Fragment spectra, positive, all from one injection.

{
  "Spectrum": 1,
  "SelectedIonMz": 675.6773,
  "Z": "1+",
  "data": [[57.071,9.9,"C4H9+"],[69.071,17.7,"C5H9+"],[81.071,9.6,"C6H9+"],[83.086,18.3,"C6H11+"],[95.086,11.6,"C7H11+"],[97.102,19.0,"C7H13+"],[321.315,10.1,"C22H41O+"],[338.342,100.0,"C22H44NO+"],[339.345,14.1],[616.175,11.5]]
}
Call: Composition C44H87N2O2+; not identified further. Observed at 8.3 min.

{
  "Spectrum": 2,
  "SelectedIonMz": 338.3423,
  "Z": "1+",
  "data": [[57.071,21.3,"C4H9+"],[69.071,47.2,"C5H9+"],[71.086,18.5,"C5H11+"],[81.071,25.1,"C6H9+"],[83.086,46.5,"C6H11+"],[95.086,23.5,"C7H11+"],[97.102,36.0,"C7H13+"],[111.117,16.7,"C8H15+"],[321.315,25.4,"C22H41O+ loss of NH3"],[338.342,100.0,"C22H44NO+ (precursor)"]]
}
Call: Composition C22H44NO+; not identified further. Class: Fatty Acyls. Possibly formed in the source. Observed at 8.4 min.

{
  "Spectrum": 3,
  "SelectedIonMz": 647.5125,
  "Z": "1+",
  "data": [[86.097,21.2,"C5H12N+"],[91.931,9.5],[125.000,13.2],[184.074,100.0],[647.509,9.5,"C35H72N2O6P+ (precursor)"]]
}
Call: [M+H]+ of SM 30:1;O2, C35H71N2O6P (rule-based lipid annotation). Observed at 8.5 min.

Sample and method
Sample origin: Homo sapiens
Instrument: Q-Exactive
Preparation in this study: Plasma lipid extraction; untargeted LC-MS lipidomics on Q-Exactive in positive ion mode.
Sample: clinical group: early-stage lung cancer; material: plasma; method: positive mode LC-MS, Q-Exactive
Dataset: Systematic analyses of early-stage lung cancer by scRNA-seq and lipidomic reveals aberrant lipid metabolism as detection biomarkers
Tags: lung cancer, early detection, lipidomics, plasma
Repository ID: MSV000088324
